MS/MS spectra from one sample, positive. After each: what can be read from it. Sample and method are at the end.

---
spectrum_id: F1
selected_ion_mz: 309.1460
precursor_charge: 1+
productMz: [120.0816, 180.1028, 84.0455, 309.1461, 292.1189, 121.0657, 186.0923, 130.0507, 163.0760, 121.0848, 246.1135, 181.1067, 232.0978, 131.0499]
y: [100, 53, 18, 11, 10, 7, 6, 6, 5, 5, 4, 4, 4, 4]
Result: C15H21N2O5+; most likely C15H20N2O5 as [M+H]+. No structure assigned. It comes off at 4.4 min.
Fragment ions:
- m/z 309.1461 C15H21N2O5+ (precursor)
- m/z 292.1189 C15H18NO5+ loss of NH3
- m/z 186.0923 C12H12NO+ loss of C3H9NO4
- m/z 180.1028 C10H14NO2+ loss of C5H7NO3
- m/z 163.0760 C10H11O2+ loss of C5H10N2O3
- m/z 130.0507 C5H8NO3+ loss of C10H13NO2
- m/z 121.0657 C8H9O+ loss of C7H12N2O4
- m/z 120.0816 C8H10N+ loss of C7H11NO5
- m/z 84.0455 C4H6NO+
Candidates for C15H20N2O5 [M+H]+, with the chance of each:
- COC(=O)C(Cc1ccccc1)NC(=O)CCC(N)C(=O)O (in silico) (0.23)
- other (0.77)

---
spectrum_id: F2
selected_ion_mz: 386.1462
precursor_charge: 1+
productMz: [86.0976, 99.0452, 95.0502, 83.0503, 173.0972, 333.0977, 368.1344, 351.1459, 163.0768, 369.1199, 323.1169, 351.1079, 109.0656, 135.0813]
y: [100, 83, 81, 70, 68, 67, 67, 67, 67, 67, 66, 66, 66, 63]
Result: The ion is C17H24NO9+. It comes off at 4.4 min.
Fragment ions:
- m/z 369.1199 C17H21O9+ loss of NH3
- m/z 368.1344 C17H22NO8+ loss of H2O
- m/z 351.1079 C17H19O8+ loss of H2O + NH3
- m/z 333.0977 C17H17O7+ loss of 2 H2O + NH3
- m/z 173.0972 C12H13O+
- m/z 163.0768 C10H11O2+
- m/z 109.0656 C7H9O+
- m/z 99.0452 C5H7O2+
- m/z 95.0502 C6H7O+
- m/z 83.0503 C5H7O+

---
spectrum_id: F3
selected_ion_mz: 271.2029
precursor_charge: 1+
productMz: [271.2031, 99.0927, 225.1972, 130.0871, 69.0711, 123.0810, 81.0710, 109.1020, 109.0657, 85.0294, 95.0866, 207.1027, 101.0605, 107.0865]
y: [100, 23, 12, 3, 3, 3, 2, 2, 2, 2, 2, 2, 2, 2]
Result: C14H27N2O3+; most likely C14H26N2O3 as [M+H]+. No structure assigned. It comes off at 4.5 min.
Fragment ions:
- m/z 271.2031 C14H27N2O3+ (precursor)
- m/z 225.1972 C13H25N2O+ loss of CH2O2
- m/z 130.0871 C6H12NO2+ loss of C8H15NO
- m/z 109.1020 C8H13+ loss of C6H14N2O3
- m/z 109.0657 C7H9O+ loss of C7H18N2O2
- m/z 107.0865 C8H11+ loss of C6H16N2O3
- m/z 101.0605 C5H9O2+ loss of C9H18N2O
- m/z 99.0927 C5H11N2+ loss of C9H16O3
- m/z 95.0866 C7H11+ loss of C7H16N2O3
- m/z 85.0294 C4H5O2+ loss of C10H22N2O
- m/z 81.0710 C6H9+ loss of C8H18N2O3
- m/z 69.0711 C5H9+

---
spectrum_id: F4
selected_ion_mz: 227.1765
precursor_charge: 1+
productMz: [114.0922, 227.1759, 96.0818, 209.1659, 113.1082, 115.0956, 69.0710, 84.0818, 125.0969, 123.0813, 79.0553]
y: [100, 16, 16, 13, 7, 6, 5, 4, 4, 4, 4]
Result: The ion is C12H23N2O2+. It comes off at 4.5 min.
Fragment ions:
- m/z 227.1759 C12H23N2O2+ (precursor)
- m/z 209.1659 C12H21N2O+ loss of H2O
- m/z 125.0969 C8H13O+ loss of C4H10N2O
- m/z 114.0922 C6H12NO+ loss of C6H11NO
- m/z 113.1082 C6H13N2+ loss of C6H10O2
- m/z 96.0818 C6H10N+ loss of C6H13NO2
- m/z 84.0818 C5H10N+ loss of C7H13NO2
- m/z 69.0710 C5H9+ loss of C7H14N2O2

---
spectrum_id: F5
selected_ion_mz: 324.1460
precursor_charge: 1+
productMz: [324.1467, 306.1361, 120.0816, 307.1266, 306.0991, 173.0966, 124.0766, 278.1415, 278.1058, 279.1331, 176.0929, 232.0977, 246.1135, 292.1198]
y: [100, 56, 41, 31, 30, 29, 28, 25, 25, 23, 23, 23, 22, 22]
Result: The ion is C16H22NO6+. It comes off at 4.3 min.
Fragment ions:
- m/z 324.1467 C16H22NO6+ (precursor)
- m/z 306.1361 C16H20NO5+ loss of H2O
- m/z 292.1198 C15H18NO5+ loss of CH4O
- m/z 278.1415 C15H20NO4+ loss of CH2O2
- m/z 246.1135 C14H16NO3+ loss of C2H6O3
- m/z 232.0977 C13H14NO3+ loss of C3H8O3
- m/z 176.0929 C7H14NO4+ loss of C9H8O2
- m/z 173.0966 C12H13O+ loss of C4H9NO5
- m/z 124.0766 C7H10NO+
- m/z 120.0816 C8H10N+

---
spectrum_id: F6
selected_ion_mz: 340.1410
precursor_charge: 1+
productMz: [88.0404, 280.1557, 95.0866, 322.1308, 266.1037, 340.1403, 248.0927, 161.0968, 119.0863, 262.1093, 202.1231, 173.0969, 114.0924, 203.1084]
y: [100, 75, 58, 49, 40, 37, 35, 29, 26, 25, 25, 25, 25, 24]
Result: C16H22NO7+; most likely C16H21NO7 as [M+H]+. No structure assigned. It comes off at 4.7 min.
Fragment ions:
- m/z 340.1403 C16H22NO7+ (precursor)
- m/z 322.1308 C16H20NO6+ loss of H2O
- m/z 266.1037 C13H16NO5+ loss of C3H6O2
- m/z 262.1093 C14H16NO4+ loss of C2H6O3
- m/z 248.0927 C13H14NO4+ loss of C3H8O3
- m/z 203.1084 C13H15O2+ loss of C3H7NO5
- m/z 202.1231 C13H16NO+ loss of C3H6O6
- m/z 173.0969 C12H13O+ loss of C4H9NO6
- m/z 161.0968 C11H13O+ loss of C5H9NO6
- m/z 119.0863 C9H11+
- m/z 114.0924 C6H12NO+
- m/z 95.0866 C7H11+
- m/z 88.0404 C3H6NO2+

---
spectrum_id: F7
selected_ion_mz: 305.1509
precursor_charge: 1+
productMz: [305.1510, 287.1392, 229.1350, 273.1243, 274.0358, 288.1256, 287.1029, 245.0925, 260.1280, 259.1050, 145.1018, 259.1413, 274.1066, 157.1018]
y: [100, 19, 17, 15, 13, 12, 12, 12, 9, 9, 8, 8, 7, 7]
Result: The ion is C16H21N2O4+. It comes off at 4.4 min.
Fragment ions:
- m/z 305.1510 C16H21N2O4+ (precursor)
- m/z 288.1256 C16H18NO4+ loss of NH3
- m/z 287.1392 C16H19N2O3+ loss of H2O
- m/z 273.1243 C15H17N2O3+ loss of CH4O
- m/z 245.0925 C13H13N2O3+ loss of C3H8O
- m/z 229.1350 C14H17N2O+ loss of C2H4O3
- m/z 157.1018 C12H13+ loss of C4H8N2O4
- m/z 145.1018 C11H13+ loss of C5H8N2O4

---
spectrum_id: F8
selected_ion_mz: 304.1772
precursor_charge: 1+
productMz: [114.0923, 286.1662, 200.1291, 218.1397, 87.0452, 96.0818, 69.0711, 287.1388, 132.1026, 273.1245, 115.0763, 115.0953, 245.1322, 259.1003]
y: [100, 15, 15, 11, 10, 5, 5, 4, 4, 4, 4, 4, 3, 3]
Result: C14H26NO6+; most likely C14H25NO6 as [M+H]+. No structure assigned. It comes off at 4.4 min.
Fragment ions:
- m/z 286.1662 C14H24NO5+ loss of H2O
- m/z 218.1397 C10H20NO4+ loss of C4H6O2
- m/z 200.1291 C10H18NO3+ loss of C4H8O3
- m/z 132.1026 C6H14NO2+ loss of C8H12O4
- m/z 114.0923 C6H12NO+ loss of C8H14O5
- m/z 96.0818 C6H10N+
- m/z 87.0452 C4H7O2+
- m/z 69.0711 C5H9+

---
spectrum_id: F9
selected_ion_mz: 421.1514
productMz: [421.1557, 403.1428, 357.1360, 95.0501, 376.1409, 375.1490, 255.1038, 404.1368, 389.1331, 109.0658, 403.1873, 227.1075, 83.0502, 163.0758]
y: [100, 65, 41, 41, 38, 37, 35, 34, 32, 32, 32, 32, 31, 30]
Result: Not annotated. It comes off at 4.6 min.

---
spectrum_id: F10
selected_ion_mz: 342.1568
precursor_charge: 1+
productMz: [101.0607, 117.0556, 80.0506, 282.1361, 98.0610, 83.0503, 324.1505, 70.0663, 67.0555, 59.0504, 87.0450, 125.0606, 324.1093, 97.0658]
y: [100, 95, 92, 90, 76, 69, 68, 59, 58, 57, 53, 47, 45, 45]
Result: The ion is C16H24NO7+. It comes off at 4.5 min.
Fragment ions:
- m/z 282.1361 C14H20NO5+ loss of C2H4O2
- m/z 125.0606 C7H9O2+
- m/z 117.0556 C5H9O3+
- m/z 101.0607 C5H9O2+
- m/z 98.0610 C5H8NO+
- m/z 97.0658 C6H9O+
- m/z 87.0450 C4H7O2+
- m/z 83.0503 C5H7O+
- m/z 80.0506 C5H6N+
- m/z 70.0663 C4H8N+
- m/z 67.0555 C5H7+
- m/z 59.0504 C3H7O+

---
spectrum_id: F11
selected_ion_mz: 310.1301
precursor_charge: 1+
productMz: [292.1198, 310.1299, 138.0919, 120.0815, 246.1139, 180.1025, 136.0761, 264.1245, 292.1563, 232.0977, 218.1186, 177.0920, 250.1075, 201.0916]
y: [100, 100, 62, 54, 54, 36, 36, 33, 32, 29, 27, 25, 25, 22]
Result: C15H20NO6+; most likely C15H19NO6 as [M+H]+. No structure assigned. It comes off at 4.5 min.
Fragment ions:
- m/z 310.1299 C15H20NO6+ (precursor)
- m/z 292.1198 C15H18NO5+ loss of H2O
- m/z 264.1245 C14H18NO4+ loss of CH2O2
- m/z 250.1075 C13H16NO4+ loss of C2H4O2
- m/z 246.1139 C14H16NO3+ loss of CH2O2 + H2O
- m/z 232.0977 C13H14NO3+ loss of C2H6O3
- m/z 218.1186 C13H16NO2+ loss of C2H4O4
- m/z 201.0916 C13H13O2+ loss of C2H7NO4
- m/z 180.1025 C10H14NO2+ loss of C5H6O4
- m/z 177.0920 C11H13O2+ loss of C4H7NO4
- m/z 138.0919 C8H12NO+ loss of C7H8O5
- m/z 136.0761 C8H10NO+ loss of C7H10O5
- m/z 120.0815 C8H10N+ loss of C7H10O6

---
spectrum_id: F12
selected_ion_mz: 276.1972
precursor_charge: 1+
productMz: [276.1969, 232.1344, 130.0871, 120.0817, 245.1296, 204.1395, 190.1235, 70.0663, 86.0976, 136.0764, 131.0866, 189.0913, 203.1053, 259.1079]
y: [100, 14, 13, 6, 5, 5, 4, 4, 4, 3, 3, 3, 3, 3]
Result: The ion is C17H26NO2+. It comes off at 4.4 min.
Fragment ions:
- m/z 276.1969 C17H26NO2+ (precursor)
- m/z 232.1344 C14H18NO2+ loss of C3H8
- m/z 204.1395 C13H18NO+ loss of C4H8O
- m/z 190.1235 C12H16NO+ loss of C5H10O
- m/z 189.0913 C12H13O2+ loss of C5H13N
- m/z 136.0764 C8H10NO+ loss of C9H16O
- m/z 131.0866 C10H11+ loss of C7H15NO2
- m/z 130.0871 C6H12NO2+ loss of C11H14
- m/z 120.0817 C8H10N+ loss of C9H16O2
- m/z 86.0976 C5H12N+ loss of C12H14O2
- m/z 70.0663 C4H8N+

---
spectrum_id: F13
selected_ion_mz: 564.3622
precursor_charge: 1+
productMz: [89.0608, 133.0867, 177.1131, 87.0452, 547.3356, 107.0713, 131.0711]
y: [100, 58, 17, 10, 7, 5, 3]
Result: Neutral formula C24H50O13 ([M+NH4]+); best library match dodecaethylene glycol, SMILES OCCOCCOCCOCCOCCOCCOCCOCCOCCOCCOCCOCCO. Class: Organooxygen compounds. It comes off at 4.4 min.
Fragment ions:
- m/z 547.3356 C24H51O13+ loss of NH3
- m/z 177.1131 C8H17O4+
- m/z 131.0711 C6H11O3+
- m/z 89.0608 C4H9O2+
- m/z 87.0452 C4H7O2+

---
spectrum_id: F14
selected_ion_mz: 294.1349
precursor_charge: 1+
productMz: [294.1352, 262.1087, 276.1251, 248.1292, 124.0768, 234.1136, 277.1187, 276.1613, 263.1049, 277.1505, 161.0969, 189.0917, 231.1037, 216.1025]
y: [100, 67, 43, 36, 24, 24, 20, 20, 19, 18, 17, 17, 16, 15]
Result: The ion is C15H20NO5+. It comes off at 4.4 min.
Fragment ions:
- m/z 294.1352 C15H20NO5+ (precursor)
- m/z 276.1251 C15H18NO4+ loss of H2O
- m/z 262.1087 C14H16NO4+ loss of CH4O
- m/z 248.1292 C14H18NO3+ loss of CH2O2
- m/z 234.1136 C13H16NO3+ loss of C2H4O2
- m/z 231.1037 C14H15O3+ loss of CH5NO2
- m/z 216.1025 C13H14NO2+ loss of C2H6O3
- m/z 189.0917 C12H13O2+ loss of C3H7NO3
- m/z 161.0969 C11H13O+ loss of C4H7NO4
- m/z 124.0768 C7H10NO+ loss of C8H10O4

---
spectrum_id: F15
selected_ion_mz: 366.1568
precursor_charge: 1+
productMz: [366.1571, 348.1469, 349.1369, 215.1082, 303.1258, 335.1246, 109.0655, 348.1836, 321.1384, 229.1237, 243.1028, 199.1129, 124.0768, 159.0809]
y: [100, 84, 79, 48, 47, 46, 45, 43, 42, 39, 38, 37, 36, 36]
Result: The ion is C18H24NO7+. It comes off at 4.7 min.
Fragment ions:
- m/z 366.1571 C18H24NO7+ (precursor)
- m/z 348.1469 C18H22NO6+ loss of H2O
- m/z 303.1258 C17H19O5+ loss of CH5NO2
- m/z 243.1028 C15H15O3+ loss of C3H9NO4
- m/z 229.1237 C15H17O2+ loss of C3H7NO5
- m/z 215.1082 C14H15O2+ loss of C4H9NO5
- m/z 199.1129 C14H15O+ loss of C4H9NO6
- m/z 159.0809 C11H11O+
- m/z 109.0655 C7H9O+

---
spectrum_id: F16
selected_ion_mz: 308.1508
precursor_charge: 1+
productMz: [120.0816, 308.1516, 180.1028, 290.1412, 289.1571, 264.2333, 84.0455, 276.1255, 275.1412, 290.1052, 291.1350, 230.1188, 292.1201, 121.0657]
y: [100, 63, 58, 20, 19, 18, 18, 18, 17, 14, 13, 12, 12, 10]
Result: C16H22NO5+; most likely C16H21NO5 as [M+H]+. No structure assigned. Likely class: Carboxylic acids and derivatives. It comes off at 4.4 min.
Fragment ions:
- m/z 308.1516 C16H22NO5+ (precursor)
- m/z 292.1201 C15H18NO5+ loss of CH4
- m/z 290.1412 C16H20NO4+ loss of H2O
- m/z 276.1255 C15H18NO4+ loss of CH4O
- m/z 230.1188 C14H16NO2+ loss of C2H6O3
- m/z 180.1028 C10H14NO2+ loss of C6H8O3
- m/z 121.0657 C8H9O+ loss of C8H13NO4
- m/z 120.0816 C8H10N+ loss of C8H12O5
- m/z 84.0455 C4H6NO+

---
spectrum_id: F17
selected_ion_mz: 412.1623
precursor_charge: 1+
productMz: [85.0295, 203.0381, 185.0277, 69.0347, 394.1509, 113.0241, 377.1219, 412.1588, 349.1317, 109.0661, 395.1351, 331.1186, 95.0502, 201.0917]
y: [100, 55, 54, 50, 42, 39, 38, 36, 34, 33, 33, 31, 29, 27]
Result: The ion is C19H26NO9+. It comes off at 4.6 min.
Fragment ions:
- m/z 412.1588 C19H26NO9+ (precursor)
- m/z 395.1351 C19H23O9+ loss of NH3
- m/z 394.1509 C19H24NO8+ loss of H2O
- m/z 349.1317 C18H21O7+ loss of CH5NO2
- m/z 331.1186 C18H19O6+ loss of CH7NO3
- m/z 201.0917 C13H13O2+
- m/z 113.0241 C5H5O3+
- m/z 109.0661 C7H9O+
- m/z 95.0502 C6H7O+
- m/z 85.0295 C4H5O2+
- m/z 69.0347 C4H5O+

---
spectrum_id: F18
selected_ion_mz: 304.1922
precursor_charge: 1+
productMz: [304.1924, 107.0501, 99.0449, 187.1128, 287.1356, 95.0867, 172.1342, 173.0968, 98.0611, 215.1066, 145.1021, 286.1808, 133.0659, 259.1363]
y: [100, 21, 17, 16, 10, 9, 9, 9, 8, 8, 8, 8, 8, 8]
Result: The ion is C18H26NO3+. It comes off at 4.8 min.
Fragment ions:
- m/z 304.1924 C18H26NO3+ (precursor)
- m/z 286.1808 C18H24NO2+ loss of H2O
- m/z 187.1128 C13H15O+ loss of C5H11NO2
- m/z 173.0968 C12H13O+ loss of C6H13NO2
- m/z 172.1342 C9H18NO2+ loss of C9H8O
- m/z 145.1021 C11H13+ loss of C7H13NO3
- m/z 133.0659 C9H9O+ loss of C9H17NO2
- m/z 107.0501 C7H7O+ loss of C11H19NO2
- m/z 99.0449 C5H7O2+
- m/z 95.0867 C7H11+

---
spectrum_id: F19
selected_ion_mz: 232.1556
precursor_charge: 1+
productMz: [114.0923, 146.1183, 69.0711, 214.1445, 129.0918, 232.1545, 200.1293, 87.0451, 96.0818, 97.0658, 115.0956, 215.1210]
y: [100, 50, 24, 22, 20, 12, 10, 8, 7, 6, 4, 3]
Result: The ion is C11H22NO4+. Likely class: Fatty Acyls. It comes off at 4.4 min.
Fragment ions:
- m/z 232.1545 C11H22NO4+ (precursor)
- m/z 214.1445 C11H20NO3+ loss of H2O
- m/z 200.1293 C10H18NO3+ loss of CH4O
- m/z 146.1183 C7H16NO2+ loss of C4H6O2
- m/z 129.0918 C7H13O2+ loss of C4H9NO2
- m/z 114.0923 C6H12NO+ loss of C5H10O3
- m/z 97.0658 C6H9O+ loss of C5H13NO3
- m/z 96.0818 C6H10N+ loss of C5H12O4
- m/z 87.0451 C4H7O2+ loss of C7H15NO2
- m/z 69.0711 C5H9+ loss of C6H13NO4

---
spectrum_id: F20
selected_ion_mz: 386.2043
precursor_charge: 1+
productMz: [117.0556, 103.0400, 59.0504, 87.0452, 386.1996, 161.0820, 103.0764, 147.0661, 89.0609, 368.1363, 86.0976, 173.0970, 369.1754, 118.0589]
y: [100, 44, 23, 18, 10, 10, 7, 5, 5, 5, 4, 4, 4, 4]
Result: C15H32NO10+; most likely C15H28O10 as [M+NH4]+. No structure assigned. It comes off at 4.5 min.
Fragment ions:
- m/z 173.0970 C12H13O+
- m/z 161.0820 C7H13O4+
- m/z 147.0661 C6H11O4+
- m/z 117.0556 C5H9O3+
- m/z 103.0764 C5H11O2+
- m/z 103.0400 C4H7O3+
- m/z 89.0609 C4H9O2+
- m/z 87.0452 C4H7O2+
- m/z 59.0504 C3H7O+
Candidates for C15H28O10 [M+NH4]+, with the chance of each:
- COC(=O)COCCOCCOCCOCCOCCOCC(=O)O (0.20)
- other (0.80)

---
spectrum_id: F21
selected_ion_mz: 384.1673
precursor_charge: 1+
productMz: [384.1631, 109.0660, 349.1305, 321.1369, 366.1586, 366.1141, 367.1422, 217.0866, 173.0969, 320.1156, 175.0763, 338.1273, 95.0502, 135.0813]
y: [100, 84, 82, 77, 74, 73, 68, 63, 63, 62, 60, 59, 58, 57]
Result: The ion is C18H26NO8+. It comes off at 4.5 min.
Fragment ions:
- m/z 384.1631 C18H26NO8+ (precursor)
- m/z 367.1422 C18H23O8+ loss of NH3
- m/z 366.1586 C18H24NO7+ loss of H2O
- m/z 349.1305 C18H21O7+ loss of H2O + NH3
- m/z 338.1273 C16H20NO7+ loss of C2H6O
- m/z 321.1369 C17H21O6+ loss of CH5NO2
- m/z 320.1156 C16H18NO6+ loss of C2H8O2
- m/z 217.0866 C13H13O3+ loss of C5H13NO5
- m/z 175.0763 C11H11O2+
- m/z 173.0969 C12H13O+
- m/z 109.0660 C7H9O+
- m/z 95.0502 C6H7O+

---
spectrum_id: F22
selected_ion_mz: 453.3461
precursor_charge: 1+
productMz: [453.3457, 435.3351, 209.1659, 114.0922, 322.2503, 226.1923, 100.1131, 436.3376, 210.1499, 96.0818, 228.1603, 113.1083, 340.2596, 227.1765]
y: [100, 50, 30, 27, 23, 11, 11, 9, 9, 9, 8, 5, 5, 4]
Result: The ion is C24H45N4O4+. It comes off at 4.7 min.
Fragment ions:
- m/z 453.3457 C24H45N4O4+ (precursor)
- m/z 435.3351 C24H43N4O3+ loss of H2O
- m/z 340.2596 C18H34N3O3+ loss of C6H11NO
- m/z 322.2503 C18H32N3O2+ loss of C6H13NO2
- m/z 228.1603 C12H22NO3+
- m/z 227.1765 C12H23N2O2+
- m/z 226.1923 C12H24N3O+
- m/z 210.1499 C12H20NO2+
- m/z 209.1659 C12H21N2O+
- m/z 114.0922 C6H12NO+
- m/z 113.1083 C6H13N2+
- m/z 100.1131 C6H14N+
- m/z 96.0818 C6H10N+

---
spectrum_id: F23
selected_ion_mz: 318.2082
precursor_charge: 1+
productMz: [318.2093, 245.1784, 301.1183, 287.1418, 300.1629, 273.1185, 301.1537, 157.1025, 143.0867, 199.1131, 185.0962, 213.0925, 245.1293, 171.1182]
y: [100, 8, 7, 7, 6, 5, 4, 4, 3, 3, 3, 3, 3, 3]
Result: The ion is C19H28NO3+. It comes off at 4.3 min.
Fragment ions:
- m/z 318.2093 C19H28NO3+ (precursor)
- m/z 245.1784 C16H23NO+•
- m/z 199.1131 C14H15O+ loss of C5H13NO2
- m/z 185.0962 C13H13O+ loss of C6H15NO2
- m/z 171.1182 C13H15+ loss of C6H13NO3
- m/z 157.1025 C12H13+ loss of C7H15NO3
- m/z 143.0867 C11H11+ loss of C8H17NO3

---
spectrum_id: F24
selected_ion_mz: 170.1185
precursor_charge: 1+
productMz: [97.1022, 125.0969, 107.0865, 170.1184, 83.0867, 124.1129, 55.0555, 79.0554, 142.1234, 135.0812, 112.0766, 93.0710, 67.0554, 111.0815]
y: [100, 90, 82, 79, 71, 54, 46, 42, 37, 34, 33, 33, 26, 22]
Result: The ion is C9H16NO2+. It comes off at 4.4 min.
Fragment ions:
- m/z 170.1184 C9H16NO2+ (precursor)
- m/z 142.1234 C8H16NO+ loss of CO
- m/z 125.0969 C8H13O+ loss of CH3NO
- m/z 124.1129 C8H14N+ loss of CH2O2
- m/z 112.0766 C6H10NO+ loss of C3H6O
- m/z 111.0815 C7H11O+ loss of C2H5NO
- m/z 107.0865 C8H11+ loss of CH5NO2
- m/z 97.1022 C7H13+ loss of C2H3NO2
- m/z 93.0710 C7H9+ loss of C2H7NO2
- m/z 83.0867 C6H11+ loss of C3H5NO2
- m/z 79.0554 C6H7+ loss of C3H9NO2
- m/z 67.0554 C5H7+ loss of C4H9NO2
- m/z 55.0555 C4H7+ loss of C5H9NO2
Candidates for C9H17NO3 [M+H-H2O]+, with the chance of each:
- 9-amino-9-oxononanoic acid, NC(=O)CCCCCCCC(=O)O (0.10)
- other (0.90)

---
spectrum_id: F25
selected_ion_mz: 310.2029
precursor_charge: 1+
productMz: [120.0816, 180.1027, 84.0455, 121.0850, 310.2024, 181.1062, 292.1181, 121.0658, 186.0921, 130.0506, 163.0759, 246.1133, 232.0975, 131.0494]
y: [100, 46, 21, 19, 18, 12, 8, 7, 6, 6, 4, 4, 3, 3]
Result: The ion is C17H28NO4+. It comes off at 4.3 min.
Fragment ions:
- m/z 310.2024 C17H28NO4+ (precursor)
- m/z 180.1027 C10H14NO2+ loss of C7H14O2
- m/z 130.0506 C5H8NO3+ loss of C12H20O
- m/z 121.0658 C8H9O+ loss of C9H19NO3
- m/z 120.0816 C8H10N+ loss of C9H18O4
- m/z 84.0455 C4H6NO+

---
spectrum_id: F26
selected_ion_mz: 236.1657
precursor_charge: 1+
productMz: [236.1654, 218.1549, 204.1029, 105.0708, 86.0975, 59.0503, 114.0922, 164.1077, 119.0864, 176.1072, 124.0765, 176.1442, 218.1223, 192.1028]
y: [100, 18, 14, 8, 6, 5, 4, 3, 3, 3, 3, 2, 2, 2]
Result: The ion is C14H22NO2+. It comes off at 4.3 min.
Fragment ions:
- m/z 236.1654 C14H22NO2+ (precursor)
- m/z 218.1549 C14H20NO+ loss of H2O
- m/z 192.1028 C11H14NO2+ loss of C3H8
- m/z 176.1442 C12H18N+ loss of C2H4O2
- m/z 176.1072 C11H14NO+ loss of C3H8O
- m/z 164.1077 C10H14NO+ loss of C4H8O
- m/z 124.0765 C7H10NO+ loss of C7H12O
- m/z 119.0864 C9H11+ loss of C5H11NO2
- m/z 114.0922 C6H12NO+ loss of C8H10O
- m/z 105.0708 C8H9+ loss of C6H13NO2
- m/z 86.0975 C5H12N+ loss of C9H10O2
- m/z 59.0503 C3H7O+ loss of C11H15NO

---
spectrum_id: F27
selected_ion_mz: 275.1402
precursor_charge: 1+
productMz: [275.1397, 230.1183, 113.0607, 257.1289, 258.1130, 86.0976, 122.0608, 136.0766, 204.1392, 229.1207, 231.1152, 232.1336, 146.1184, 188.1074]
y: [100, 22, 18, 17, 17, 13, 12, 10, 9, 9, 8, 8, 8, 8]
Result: Ion formula probably C15H19N2O3+. It comes off at 4.3 min.
Fragment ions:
- m/z 275.1397 C15H19N2O3+ (precursor)
- m/z 258.1130 C15H16NO3+ loss of NH3
- m/z 257.1289 C15H17N2O2+ loss of H2O
- m/z 232.1336 C14H18NO2+ loss of HNCO
- m/z 231.1152 C13H15N2O2+ loss of C2H4O
- m/z 230.1183 C14H16NO2+ loss of CH3NO
- m/z 204.1392 C13H18NO+ loss of C2HNO2
- m/z 188.1074 C12H14NO+ loss of C3H5NO2
- m/z 136.0766 C8H10NO+ loss of C7H9NO2
- m/z 122.0608 C7H8NO+ loss of C8H11NO2
- m/z 113.0607 C6H9O2+ loss of C9H10N2O
- m/z 86.0976 C5H12N+ loss of C10H7NO3

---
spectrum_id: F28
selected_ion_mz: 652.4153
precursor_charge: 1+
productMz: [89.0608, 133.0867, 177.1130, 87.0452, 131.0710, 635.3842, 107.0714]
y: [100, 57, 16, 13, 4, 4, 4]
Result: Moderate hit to HO-PEG14-OH, OCCOCCOCCOCCOCCOCCOCCOCCOCCOCCOCCOCCOCCOCCO; C28H58O15 as [M+NH4]+. The formula is firmer than the structure. It comes off at 4.7 min.
Fragment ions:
- m/z 177.1130 C8H17O4+
- m/z 131.0710 C6H11O3+
- m/z 89.0608 C4H9O2+
- m/z 87.0452 C4H7O2+

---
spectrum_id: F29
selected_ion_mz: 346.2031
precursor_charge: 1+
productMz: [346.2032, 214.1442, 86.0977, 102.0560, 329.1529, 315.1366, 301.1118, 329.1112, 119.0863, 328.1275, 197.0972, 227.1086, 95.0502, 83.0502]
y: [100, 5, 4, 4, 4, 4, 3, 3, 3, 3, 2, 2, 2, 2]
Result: The ion is C20H28NO4+. It comes off at 4.3 min.
Fragment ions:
- m/z 346.2032 C20H28NO4+ (precursor)
- m/z 227.1086 C15H15O2+ loss of C5H13NO2
- m/z 214.1442 C11H20NO3+ loss of C9H8O
- m/z 197.0972 C14H13O+ loss of C6H15NO3
- m/z 119.0863 C9H11+
- m/z 95.0502 C6H7O+
- m/z 83.0502 C5H7O+

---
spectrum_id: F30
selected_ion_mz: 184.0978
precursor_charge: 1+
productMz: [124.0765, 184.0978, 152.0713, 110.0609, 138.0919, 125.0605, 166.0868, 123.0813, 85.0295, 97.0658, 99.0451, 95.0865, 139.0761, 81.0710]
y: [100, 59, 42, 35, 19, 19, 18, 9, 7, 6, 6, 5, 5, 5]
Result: C9H14NO3+; most likely C9H13NO3 as [M+H]+. No structure assigned. It comes off at 4.3 min.
Fragment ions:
- m/z 184.0978 C9H14NO3+ (precursor)
- m/z 166.0868 C9H12NO2+ loss of H2O
- m/z 152.0713 C8H10NO2+ loss of CH4O
- m/z 139.0761 C8H11O2+ loss of CH3NO
- m/z 138.0919 C8H12NO+ loss of CH2O2
- m/z 125.0605 C7H9O2+ loss of C2H5NO
- m/z 124.0765 C7H10NO+ loss of C2H4O2
- m/z 110.0609 C6H8NO+ loss of C3H6O2
- m/z 99.0451 C5H7O2+ loss of C4H7NO
- m/z 97.0658 C6H9O+ loss of C3H5NO2
- m/z 95.0865 C7H11+ loss of C2H3NO3
- m/z 85.0295 C4H5O2+ loss of C5H9NO
- m/z 81.0710 C6H9+ loss of C3H5NO3

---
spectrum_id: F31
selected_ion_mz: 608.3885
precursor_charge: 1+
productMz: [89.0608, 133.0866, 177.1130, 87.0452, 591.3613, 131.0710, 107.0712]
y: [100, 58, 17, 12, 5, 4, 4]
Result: C26H54O14, [M+NH4]+: HO-PEG13-OH or an isomer (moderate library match). OCCOCCOCCOCCOCCOCCOCCOCCOCCOCCOCCOCCOCCO. It comes off at 4.5 min.
Fragment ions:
- m/z 177.1130 C8H17O4+
- m/z 89.0608 C4H9O2+
- m/z 87.0452 C4H7O2+

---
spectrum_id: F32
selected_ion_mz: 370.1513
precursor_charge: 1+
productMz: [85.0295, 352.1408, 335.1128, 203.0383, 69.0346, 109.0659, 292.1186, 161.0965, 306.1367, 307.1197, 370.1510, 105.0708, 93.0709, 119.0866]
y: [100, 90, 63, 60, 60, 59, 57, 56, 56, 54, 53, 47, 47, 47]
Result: The ion is C17H24NO8+. It comes off at 4.5 min.
Fragment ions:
- m/z 370.1510 C17H24NO8+ (precursor)
- m/z 352.1408 C17H22NO7+ loss of H2O
- m/z 335.1128 C17H19O7+ loss of H2O + NH3
- m/z 307.1197 C16H19O6+ loss of CH5NO2
- m/z 306.1367 C16H20NO5+ loss of CH2O2 + H2O
- m/z 292.1186 C15H18NO5+ loss of C2H6O3
- m/z 161.0965 C11H13O+
- m/z 119.0866 C9H11+
- m/z 109.0659 C7H9O+
- m/z 105.0708 C8H9+
- m/z 93.0709 C7H9+
- m/z 85.0295 C4H5O2+
- m/z 69.0346 C4H5O+

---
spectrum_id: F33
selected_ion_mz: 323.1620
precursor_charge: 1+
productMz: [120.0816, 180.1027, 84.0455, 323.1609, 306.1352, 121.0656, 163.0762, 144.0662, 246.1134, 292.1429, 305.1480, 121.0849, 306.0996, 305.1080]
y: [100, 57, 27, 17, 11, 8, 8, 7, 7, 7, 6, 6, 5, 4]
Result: The ion is C16H23N2O5+. It comes off at 4.7 min.
Fragment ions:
- m/z 323.1609 C16H23N2O5+ (precursor)
- m/z 306.1352 C16H20NO5+ loss of NH3
- m/z 246.1134 C14H16NO3+ loss of C2H7NO2
- m/z 180.1027 C10H14NO2+ loss of C6H9NO3
- m/z 163.0762 C10H11O2+ loss of C6H12N2O3
- m/z 144.0662 C6H10NO3+ loss of C10H13NO2
- m/z 121.0656 C8H9O+
- m/z 120.0816 C8H10N+
- m/z 84.0455 C4H6NO+

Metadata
Source given for the study: environmental samples
Study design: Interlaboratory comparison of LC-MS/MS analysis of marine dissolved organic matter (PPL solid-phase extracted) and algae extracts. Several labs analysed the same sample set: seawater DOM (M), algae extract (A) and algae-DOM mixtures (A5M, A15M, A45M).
Material: algae extract 45% in marine DOM
Method: laboratory 12
Extract: PPL solid-phase extraction
Dataset: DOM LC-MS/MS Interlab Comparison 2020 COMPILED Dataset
